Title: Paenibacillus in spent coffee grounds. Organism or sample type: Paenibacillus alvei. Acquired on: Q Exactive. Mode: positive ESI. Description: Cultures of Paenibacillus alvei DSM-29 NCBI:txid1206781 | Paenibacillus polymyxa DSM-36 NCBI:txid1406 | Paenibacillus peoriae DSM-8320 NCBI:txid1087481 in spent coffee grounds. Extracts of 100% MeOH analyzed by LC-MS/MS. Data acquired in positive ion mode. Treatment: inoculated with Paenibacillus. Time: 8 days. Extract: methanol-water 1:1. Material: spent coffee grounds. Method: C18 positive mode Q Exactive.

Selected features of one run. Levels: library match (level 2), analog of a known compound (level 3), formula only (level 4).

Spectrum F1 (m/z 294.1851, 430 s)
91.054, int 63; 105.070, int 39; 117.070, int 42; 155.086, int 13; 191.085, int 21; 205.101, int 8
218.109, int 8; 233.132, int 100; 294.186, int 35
The ion is C20H24NO+. Class: Dibenzocycloheptenes. Estimated probability 1.00.
Assigned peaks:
91.054: C7H7+
105.070: C8H9+
117.070: C9H9+
155.086: C12H11+
191.085: C15H11+
205.101: C16H13+ loss of C4H11NO
233.132: C18H17+ loss of C2H7NO
294.186: precursor

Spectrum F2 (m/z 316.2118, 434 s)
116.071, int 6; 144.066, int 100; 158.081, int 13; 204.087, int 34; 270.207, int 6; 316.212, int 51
Ion C16H30NO5+, likely [M+H]+ of C16H29NO5; structure open. Class: Carboxylic acids and derivatives. Estimated probability 0.99.
Assigned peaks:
116.071: C5H10NO2+
144.066: C6H10NO3+
158.081: C7H12NO3+
204.087: C8H14NO5+
270.207: C15H28NO3+ loss of CH2O2
316.212: precursor

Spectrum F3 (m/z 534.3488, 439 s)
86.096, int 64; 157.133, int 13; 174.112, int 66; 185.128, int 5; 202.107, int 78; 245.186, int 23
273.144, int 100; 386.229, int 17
The ion is C24H48N5O8+. This ion alone may not settle the call. Estimated probability 0.91.
Assigned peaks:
86.096: C5H12N+
157.133: C8H17N2O+
174.112: C8H16NO3+
185.128: C9H17N2O2+
202.107: C9H16NO4+
245.186: C12H25N2O3+
273.144: C12H21N2O5+
386.229: C18H32N3O6+

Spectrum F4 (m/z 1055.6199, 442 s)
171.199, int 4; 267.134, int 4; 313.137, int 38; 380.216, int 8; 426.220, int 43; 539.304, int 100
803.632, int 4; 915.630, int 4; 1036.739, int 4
Unknown.

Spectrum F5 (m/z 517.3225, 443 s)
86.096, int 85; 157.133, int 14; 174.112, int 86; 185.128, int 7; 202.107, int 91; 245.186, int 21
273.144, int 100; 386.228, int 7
Ion C24H45N4O8+, likely [M+H]+ of C24H44N4O8; structure open. Class: Carboxylic acids and derivatives. Estimated probability 1.00.
Assigned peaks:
86.096: C5H12N+
157.133: C8H17N2O+
174.112: C8H16NO3+
185.128: C9H17N2O2+
202.107: C9H16NO4+
245.186: C12H25N2O3+
273.144: C12H21N2O5+
386.228: C18H32N3O6+

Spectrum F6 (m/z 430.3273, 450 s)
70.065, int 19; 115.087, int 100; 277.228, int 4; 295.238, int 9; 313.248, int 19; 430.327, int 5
Ion C22H44N3O5+, likely [M+H]+ of C22H43N3O5; structure open. Class: Carboxylic acids and derivatives. Estimated probability 0.99.
Assigned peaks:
70.065: C4H8N+
115.087: C5H11N2O+
295.238: C17H31N2O2+
313.248: C17H33N2O3+
430.327: precursor
Ranked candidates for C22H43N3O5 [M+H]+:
0.18 CCCCCCCCCC(O)CC(=O)NC(CCCN)C(=O)NC(C(=O)O)C(C)C (in silico)
0.82 not listed

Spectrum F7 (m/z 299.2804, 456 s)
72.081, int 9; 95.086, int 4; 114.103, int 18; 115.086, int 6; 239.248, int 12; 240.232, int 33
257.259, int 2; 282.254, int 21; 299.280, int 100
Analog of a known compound (CCCCC(=O)NCCCCN=C(N)N); mass difference +84.0939, +C6H12. Ion C16H35N4O+, neutral C16H34N4O.
Assigned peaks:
72.081: C4H10N+
114.103: C5H12N3+
115.086: C5H11N2O+
239.248: C15H31N2+ loss of CH4N2O
240.232: C15H30NO+ loss of CH5N3
257.259: C15H33N2O+ loss of CH2N2
282.254: C16H32N3O+ loss of NH3
299.280: precursor

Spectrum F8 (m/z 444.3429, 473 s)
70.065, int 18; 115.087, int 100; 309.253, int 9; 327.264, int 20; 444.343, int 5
Ion C23H46N3O5+, likely [M+H]+ of C23H45N3O5; structure open. Class: Carboxylic acids and derivatives. Estimated probability 0.99.
Assigned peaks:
70.065: C4H8N+
115.087: C5H11N2O+
309.253: C18H33N2O2+
327.264: C18H35N2O3+
444.343: precursor
Ranked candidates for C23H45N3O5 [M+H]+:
0.18 CCCCCCCCCCC(O)CC(=O)NC(CCCN)C(=O)NC(C(=O)O)C(C)C (in silico)
0.82 not listed

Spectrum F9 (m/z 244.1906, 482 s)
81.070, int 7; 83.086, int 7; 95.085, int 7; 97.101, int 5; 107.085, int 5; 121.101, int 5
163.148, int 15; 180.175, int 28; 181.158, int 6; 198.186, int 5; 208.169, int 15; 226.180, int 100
Ion C13H26NO3+, likely [M+H]+ of C13H25NO3; structure open. Class: Fatty Acyls. Estimated probability 0.99.
Assigned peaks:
81.070: C6H9+
83.086: C6H11+
95.085: C7H11+
97.101: C7H13+
107.085: C8H11+
121.101: C9H13+
163.148: C12H19+ loss of CH7NO3
180.175: C12H22N+ loss of CH2O2 + H2O
181.158: C12H21O+ loss of CH5NO2
198.186: C12H24NO+ loss of CH2O2
208.169: C13H22NO+ loss of 2 H2O
226.180: C13H24NO2+ loss of H2O
Ranked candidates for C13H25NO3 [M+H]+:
0.21 13-amino-13-oxotridecanoic acid, NC(=O)CCCCCCCCCCCC(=O)O (in silico)
0.79 not listed

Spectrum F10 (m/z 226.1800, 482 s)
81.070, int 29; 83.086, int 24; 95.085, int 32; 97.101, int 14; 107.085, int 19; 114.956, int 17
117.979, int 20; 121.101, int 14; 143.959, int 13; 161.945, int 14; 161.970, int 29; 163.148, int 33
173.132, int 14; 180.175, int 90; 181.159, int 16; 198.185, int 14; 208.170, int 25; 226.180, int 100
The ion is C13H24NO2+. Estimated probability 1.00.
Assigned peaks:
81.070: C6H9+
83.086: C6H11+
95.085: C7H11+
97.101: C7H13+
107.085: C8H11+
121.101: C9H13+
163.148: C12H19+ loss of CH5NO2
173.132: C13H17+ loss of 2 H2O + NH3
180.175: C12H22N+ loss of CH2O2
181.159: C12H21O+ loss of CH3NO
198.185: C12H24NO+ loss of CO
208.170: C13H22NO+ loss of H2O
226.180: precursor

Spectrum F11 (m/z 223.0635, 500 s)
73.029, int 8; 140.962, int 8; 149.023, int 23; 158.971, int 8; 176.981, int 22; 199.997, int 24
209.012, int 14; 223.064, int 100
Unknown.

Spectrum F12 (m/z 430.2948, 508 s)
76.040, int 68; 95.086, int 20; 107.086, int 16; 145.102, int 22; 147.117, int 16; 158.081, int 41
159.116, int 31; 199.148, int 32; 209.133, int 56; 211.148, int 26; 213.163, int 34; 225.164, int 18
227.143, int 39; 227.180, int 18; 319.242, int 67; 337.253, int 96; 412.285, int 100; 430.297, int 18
The ion is C26H40NO4+. Class: Steroids and steroid derivatives. Estimated probability 1.00.
Assigned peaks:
76.040: C2H6NO2+
95.086: C7H11+
107.086: C8H11+
145.102: C11H13+
147.117: C11H15+
158.081: C7H12NO3+
159.116: C12H15+
199.148: C15H19+
209.133: C16H17+
211.148: C16H19+
213.163: C16H21+
225.164: C17H21+
227.143: C16H19O+
227.180: C17H23+
319.242: C24H31+
337.253: C24H33O+ loss of C2H7NO3
412.285: C26H38NO3+ loss of H2O
430.297: precursor

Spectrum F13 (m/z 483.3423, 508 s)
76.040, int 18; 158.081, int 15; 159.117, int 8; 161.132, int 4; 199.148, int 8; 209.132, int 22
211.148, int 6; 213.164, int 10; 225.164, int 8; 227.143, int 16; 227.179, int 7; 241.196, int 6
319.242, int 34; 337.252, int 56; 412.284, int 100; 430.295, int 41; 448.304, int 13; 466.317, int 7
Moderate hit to glycocholic acid, CC(CCC(O)=NCC(=O)O)C1CCC2C3C(O)CC4CC(O)CCC4(C)C3CC(O)C12C; C26H43NO6 as [M+NH4]+. The formula is firmer than the structure. Belongs to Steroids and steroid derivatives.
Assigned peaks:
76.040: C2H6NO2+
158.081: C7H12NO3+
159.117: C12H15+
161.132: C12H17+
199.148: C15H19+
209.132: C16H17+
211.148: C16H19+
213.164: C16H21+
225.164: C17H21+
227.143: C16H19O+
227.179: C17H23+
241.196: C18H25+
319.242: C24H31+
337.252: C24H33O+
412.284: C26H38NO3+ loss of H9NO3
430.295: C26H40NO4+ loss of 2 H2O + NH3

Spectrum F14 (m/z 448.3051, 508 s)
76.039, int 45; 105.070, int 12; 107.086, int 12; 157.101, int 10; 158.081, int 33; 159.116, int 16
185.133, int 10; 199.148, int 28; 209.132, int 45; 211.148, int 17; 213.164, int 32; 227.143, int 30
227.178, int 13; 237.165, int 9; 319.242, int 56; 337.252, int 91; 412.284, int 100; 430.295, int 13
The ion is C26H42NO5+. Class: Steroids and steroid derivatives. Estimated probability 1.00.
Assigned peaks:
76.039: C2H6NO2+
105.070: C8H9+
107.086: C8H11+
157.101: C12H13+
158.081: C7H12NO3+
159.116: C12H15+
185.133: C14H17+
199.148: C15H19+
209.132: C16H17+
211.148: C16H19+
213.164: C16H21+
227.143: C16H19O+
319.242: C24H31+
337.252: C24H33O+
412.284: C26H38NO3+ loss of 2 H2O
430.295: C26H40NO4+ loss of H2O

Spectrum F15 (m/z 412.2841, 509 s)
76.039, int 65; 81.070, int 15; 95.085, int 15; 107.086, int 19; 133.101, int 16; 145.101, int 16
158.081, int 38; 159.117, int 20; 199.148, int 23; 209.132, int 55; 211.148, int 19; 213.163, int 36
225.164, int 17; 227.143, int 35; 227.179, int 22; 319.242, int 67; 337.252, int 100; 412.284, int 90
The ion is C26H38NO3+. Class: Steroids and steroid derivatives. Estimated probability 0.99.
Assigned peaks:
76.039: C2H6NO2+
81.070: C6H9+
95.085: C7H11+
107.086: C8H11+
133.101: C10H13+
145.101: C11H13+
158.081: C7H12NO3+
159.117: C12H15+
199.148: C15H19+
209.132: C16H17+
211.148: C16H19+
213.163: C16H21+
225.164: C17H21+
227.143: C16H19O+
227.179: C17H23+
319.242: C24H31+ loss of C2H7NO3
337.252: C24H33O+ loss of C2H5NO2
412.284: precursor

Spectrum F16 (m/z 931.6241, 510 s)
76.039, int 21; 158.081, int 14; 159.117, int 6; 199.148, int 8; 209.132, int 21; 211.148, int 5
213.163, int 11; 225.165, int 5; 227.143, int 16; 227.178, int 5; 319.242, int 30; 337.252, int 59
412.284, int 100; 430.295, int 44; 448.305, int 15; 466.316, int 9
The ion is C52H87N2O12+. Class: Steroids and steroid derivatives. Estimated probability 1.00.
Assigned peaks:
76.039: C2H6NO2+
158.081: C7H12NO3+
159.117: C12H15+
199.148: C15H19+
209.132: C16H17+
211.148: C16H19+
213.163: C16H21+
225.165: C17H21+
227.143: C16H19O+
227.178: C17H23+
319.242: C24H31+
337.252: C24H33O+
412.284: C26H38NO3+
430.295: C26H40NO4+
448.305: C26H42NO5+
466.316: C26H44NO6+
Ranked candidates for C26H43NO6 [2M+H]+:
0.30 glycocholic acid, CC(CCC(=O)NCC(=O)O)C1CCC2C3C(O)CC4CC(O)CCC4(C)C3CC(O)C12C
0.08 CC(CCC(=O)NCC(=O)O)C1CCC2C3(O)CCC4CC(O)CCC4(C)C3CC(O)C12C
0.05 glycohyocholic acid, CC(CCC(=O)NCC(=O)O)C1CCC2C3C(O)C(O)C4CC(O)CCC4(C)C3CCC12C
0.57 not listed

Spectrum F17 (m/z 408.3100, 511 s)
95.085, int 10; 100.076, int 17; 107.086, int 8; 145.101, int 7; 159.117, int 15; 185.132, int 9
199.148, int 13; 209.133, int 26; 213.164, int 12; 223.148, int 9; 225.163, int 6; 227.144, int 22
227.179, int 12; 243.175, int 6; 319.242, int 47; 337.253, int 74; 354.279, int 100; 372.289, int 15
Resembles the [M+H]+ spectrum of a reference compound (CC(CCC(=O)OCCN)C1CCC2C3C(O)CC4CC(O)CCC4(C)C3CC(O)C12C, m/z 452.3370); the precursor differs by -C2H4O. Ion C24H42NO4+, neutral C24H41NO4. The formula is firmer than the structure.
Assigned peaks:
95.085: C7H11+
100.076: C5H10NO+
107.086: C8H11+
159.117: C12H15+
185.132: C14H17+
199.148: C15H19+
209.133: C16H17+
213.164: C16H21+
223.148: C17H19+
319.242: C24H31+ loss of H11NO4
337.253: C24H33O+ loss of H9NO3
354.279: C24H36NO+ loss of 3 H2O
372.289: C24H38NO2+ loss of 2 H2O

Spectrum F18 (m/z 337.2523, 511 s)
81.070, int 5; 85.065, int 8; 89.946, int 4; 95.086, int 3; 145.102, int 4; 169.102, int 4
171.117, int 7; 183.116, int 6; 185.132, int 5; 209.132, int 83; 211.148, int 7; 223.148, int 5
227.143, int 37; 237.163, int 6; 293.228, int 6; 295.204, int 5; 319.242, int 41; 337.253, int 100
Ion formula probably C24H33O+. Possibly formed in the source. Estimated probability 0.84.
Assigned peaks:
81.070: C6H9+
85.065: C5H9O+
95.086: C7H11+
145.102: C11H13+
169.102: C13H13+
171.117: C13H15+
183.116: C14H15+
185.132: C14H17+
209.132: C16H17+
211.148: C16H19+
223.148: C17H19+
227.143: C16H19O+
237.163: C18H21+
319.242: C24H31+ loss of H2O
337.253: precursor

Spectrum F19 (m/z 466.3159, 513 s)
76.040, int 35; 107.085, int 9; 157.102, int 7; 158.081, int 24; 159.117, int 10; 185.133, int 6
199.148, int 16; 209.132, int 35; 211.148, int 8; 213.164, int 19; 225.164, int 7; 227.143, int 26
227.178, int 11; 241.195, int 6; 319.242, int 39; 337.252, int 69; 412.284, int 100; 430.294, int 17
[M+H]+ of glycocholic acid (C26H43NO6); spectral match. C(=O)(O)CN=C(O)CCC(C)C1CCC2C3C(O)CC4CC(O)CCC4(C)C3CC(O)C12C. Class: Lipids and lipid-like molecules / Steroids and steroid derivatives.
Assigned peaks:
76.040: C2H6NO2+
107.085: C8H11+
157.102: C12H13+
158.081: C7H12NO3+ (piece *C(C)CCC(O)=NCC(=O)O)
159.117: C12H15+
185.133: C14H17+
199.148: C15H19+
209.132: C16H17+
211.148: C16H19+
213.164: C16H21+
225.164: C17H21+
227.143: C16H19O+
241.195: C18H25+
319.242: C24H31+
337.252: C24H33O+
412.284: C26H38NO3+ loss of 3 H2O
430.294: C26H40NO4+ loss of 2 H2O

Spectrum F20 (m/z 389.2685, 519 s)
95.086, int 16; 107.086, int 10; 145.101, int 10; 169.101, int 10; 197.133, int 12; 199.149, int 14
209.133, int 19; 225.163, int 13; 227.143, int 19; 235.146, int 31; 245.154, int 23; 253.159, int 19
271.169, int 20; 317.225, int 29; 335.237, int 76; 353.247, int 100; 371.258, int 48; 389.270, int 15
The ion is C24H37O4+. Class: Steroids and steroid derivatives. Estimated probability 1.00.
Assigned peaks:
95.086: C7H11+
107.086: C8H11+
145.101: C11H13+
169.101: C13H13+
197.133: C15H17+
199.149: C15H19+
209.133: C16H17+
225.163: C17H21+
227.143: C16H19O+
245.154: C16H21O2+
271.169: C18H23O2+
335.237: C24H31O+ loss of 3 H2O
353.247: C24H33O2+ loss of 2 H2O
371.258: C24H35O3+ loss of H2O
389.270: precursor

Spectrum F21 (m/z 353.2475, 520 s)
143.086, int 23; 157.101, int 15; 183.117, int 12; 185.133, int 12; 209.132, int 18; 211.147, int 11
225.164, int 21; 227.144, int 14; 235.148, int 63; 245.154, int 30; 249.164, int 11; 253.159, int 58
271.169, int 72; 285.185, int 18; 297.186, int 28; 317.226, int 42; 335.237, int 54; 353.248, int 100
The ion is C24H33O2+. Class: Steroids and steroid derivatives. Possibly formed in the source. Estimated probability 0.99. Co-elutes with F20, which gives this ion as a fragment: possibly formed in the source.
Assigned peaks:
143.086: C11H11+
157.101: C12H13+
183.117: C14H15+
185.133: C14H17+
209.132: C16H17+
211.147: C16H19+
225.164: C17H21+
227.144: C16H19O+
235.148: C18H19+
245.154: C16H21O2+
249.164: C19H21+
253.159: C18H21O+
271.169: C18H23O2+ loss of C6H10
285.185: C19H25O2+ loss of C5H8
297.186: C20H25O2+ loss of C4H8
317.226: C24H29+ loss of 2 H2O
335.237: C24H31O+ loss of H2O
353.248: precursor

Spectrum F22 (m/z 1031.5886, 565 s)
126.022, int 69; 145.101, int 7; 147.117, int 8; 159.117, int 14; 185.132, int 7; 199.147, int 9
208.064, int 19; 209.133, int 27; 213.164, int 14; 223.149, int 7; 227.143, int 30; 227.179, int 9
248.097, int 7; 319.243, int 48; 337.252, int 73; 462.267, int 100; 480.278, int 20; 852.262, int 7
The ion is C52H91N2O14S2+. Class: Steroids and steroid derivatives. Estimated probability 1.00.
Assigned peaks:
126.022: C2H8NO3S+
145.101: C11H13+
147.117: C11H15+
159.117: C12H15+
185.132: C14H17+
208.064: C7H14NO4S+
209.133: C16H17+
213.164: C16H21+
223.149: C17H19+
227.143: C16H19O+
227.179: C17H23+
319.243: C24H31+
462.267: C26H40NO4S+
480.278: C26H42NO5S+
Ranked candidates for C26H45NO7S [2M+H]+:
0.30 Taurocholic acid, CC(CCC(=O)NCCS(=O)(=O)O)C1CCC2C3C(O)CC4CC(O)CCC4(C)C3CC(O)C12C
0.70 not listed

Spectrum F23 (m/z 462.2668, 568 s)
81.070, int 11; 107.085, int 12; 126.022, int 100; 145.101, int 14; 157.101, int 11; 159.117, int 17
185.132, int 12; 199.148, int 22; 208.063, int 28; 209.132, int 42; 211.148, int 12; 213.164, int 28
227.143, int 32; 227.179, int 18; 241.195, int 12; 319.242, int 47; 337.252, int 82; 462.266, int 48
Ion formula probably C26H40NO4S+. Estimated probability 0.64. May be an in-source fragment of F22.
Assigned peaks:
81.070: C6H9+
107.085: C8H11+
126.022: C2H8NO3S+
145.101: C11H13+
157.101: C12H13+
159.117: C12H15+
185.132: C14H17+
199.148: C15H19+
208.063: C7H14NO4S+
209.132: C16H17+
211.148: C16H19+
213.164: C16H21+
227.143: C16H19O+
227.179: C17H23+
241.195: C18H25+
319.242: C24H31+
337.252: C24H33O+
462.266: precursor

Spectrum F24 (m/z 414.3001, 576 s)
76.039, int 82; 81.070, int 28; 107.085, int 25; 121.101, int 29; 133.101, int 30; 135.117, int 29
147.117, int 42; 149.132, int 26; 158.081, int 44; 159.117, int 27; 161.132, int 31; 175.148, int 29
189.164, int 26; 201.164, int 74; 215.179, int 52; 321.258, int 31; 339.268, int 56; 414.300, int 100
The ion is C26H40NO3+. Class: Steroids and steroid derivatives. Possibly formed in the source. Estimated probability 1.00.
Assigned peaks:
76.039: C2H6NO2+
81.070: C6H9+
107.085: C8H11+
121.101: C9H13+
133.101: C10H13+
135.117: C10H15+
147.117: C11H15+
149.132: C11H17+
158.081: C7H12NO3+
159.117: C12H15+
161.132: C12H17+
175.148: C13H19+
189.164: C14H21+
201.164: C15H21+
215.179: C16H23+
321.258: C24H33+ loss of C2H7NO3
339.268: C24H35O+ loss of C2H5NO2
414.300: precursor

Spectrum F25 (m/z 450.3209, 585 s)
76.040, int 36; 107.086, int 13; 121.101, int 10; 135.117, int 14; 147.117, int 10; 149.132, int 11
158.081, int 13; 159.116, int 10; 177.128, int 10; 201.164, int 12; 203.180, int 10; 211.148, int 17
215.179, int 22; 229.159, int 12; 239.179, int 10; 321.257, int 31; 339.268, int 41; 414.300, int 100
[M+H]+ of Glycoursodeoxycholic acid (C26H43NO5); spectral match. CC(CCC(=O)NCC(=O)O)C1CCC2C3C(O)CC4CC(O)CCC4(C)C3CCC12C Could also be glycodeoxycholic acid (CC(CCC(=O)NCC(=O)O)C1CCC2C3CCC4CC(O)CCC4(C)C3CC(O)C12C). Class: Steroids and steroid derivatives.
Assigned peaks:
76.040: C2H6NO2+
107.086: C8H11+
121.101: C9H13+
135.117: C10H15+
147.117: C11H15+
149.132: C11H17+
158.081: C7H12NO3+
159.116: C12H15+
177.128: C12H17O+
201.164: C15H21+
203.180: C15H23+
211.148: C16H19+
215.179: C16H23+
229.159: C16H21O+
239.179: C18H23+
321.257: C24H33+
339.268: C24H35O+
414.300: C26H40NO3+ loss of 2 H2O

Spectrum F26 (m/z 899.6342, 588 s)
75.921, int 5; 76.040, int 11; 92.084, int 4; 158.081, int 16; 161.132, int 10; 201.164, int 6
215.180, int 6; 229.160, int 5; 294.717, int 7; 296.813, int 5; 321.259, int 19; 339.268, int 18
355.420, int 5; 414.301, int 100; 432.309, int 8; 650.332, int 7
The ion is C52H87N2O10+. Class: Steroids and steroid derivatives. Estimated probability 1.00.
Assigned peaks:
76.040: C2H6NO2+
158.081: C7H12NO3+
161.132: C12H17+
201.164: C15H21+
215.180: C16H23+
339.268: C24H35O+
414.301: C26H40NO3+
432.309: C26H42NO4+
Ranked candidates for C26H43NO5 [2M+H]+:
0.30 glycodeoxycholic acid, CC(CCC(=O)NCC(=O)O)C1CCC2C3CCC4CC(O)CCC4(C)C3CC(O)C12C
0.29 Glycoursodeoxycholic acid, CC(CCC(=O)NCC(=O)O)C1CCC2C3C(O)CC4CC(O)CCC4(C)C3CCC12C
0.04 Glycohyodeoxycholic acid, CC(CCC(=O)NCC(=O)O)C1CCC2C3CC(O)C4CC(O)CCC4(C)C3CCC12C
0.37 not listed

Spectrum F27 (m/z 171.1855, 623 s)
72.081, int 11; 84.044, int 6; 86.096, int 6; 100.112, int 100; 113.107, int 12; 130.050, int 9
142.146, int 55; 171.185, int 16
Ion C10H23N2+, likely [M+H]+ of C10H22N2; structure open. Estimated probability 0.86.
Assigned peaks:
72.081: C4H10N+ loss of C6H13N
86.096: C5H12N+ loss of C5H11N
100.112: C6H14N+ loss of C4H9N
113.107: C6H13N2+ loss of C4H10
171.185: precursor
Ranked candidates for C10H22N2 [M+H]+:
0.17 N,N,N',N'-tetraethylethene-1,2-diamine, CCN(C=CN(CC)CC)CC
0.83 not listed

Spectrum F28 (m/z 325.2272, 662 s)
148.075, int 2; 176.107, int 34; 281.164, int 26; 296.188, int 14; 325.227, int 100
The ion is C21H29N2O+. Class: Benzene and substituted derivatives. Estimated probability 1.00.
Assigned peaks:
148.075: C9H10NO+
176.107: C11H14NO+
281.164: C18H21N2O+ loss of C3H8
296.188: C19H24N2O+•
325.227: precursor

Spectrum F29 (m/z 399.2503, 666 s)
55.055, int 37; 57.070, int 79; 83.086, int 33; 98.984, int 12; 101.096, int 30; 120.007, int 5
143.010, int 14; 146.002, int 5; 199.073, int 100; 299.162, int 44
C18H39O7P, seen as [M+H]+; assigned to Tri(butoxyethyl)phosphate, CCCCOCCOP(=O)(OCCOCCCC)OCCOCCCC. Class: Organic phosphoric acids and derivatives. Estimated probability 0.97.
Assigned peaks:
55.055: C4H7+
57.070: C4H9+ (piece *CCCC)
83.086: C6H11+
98.984: H4O4P+
101.096: C6H13O+ (piece *CCOCCCC)
143.010: C2H8O5P+
199.073: C6H16O5P+
299.162: C12H28O6P+ (piece *OP(=O)(OCCOCCCC)OCCOCCCC)
Ranked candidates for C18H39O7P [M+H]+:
0.97 Tri(butoxyethyl)phosphate, CCCCOCCOP(=O)(OCCOCCCC)OCCOCCCC
0.03 not listed
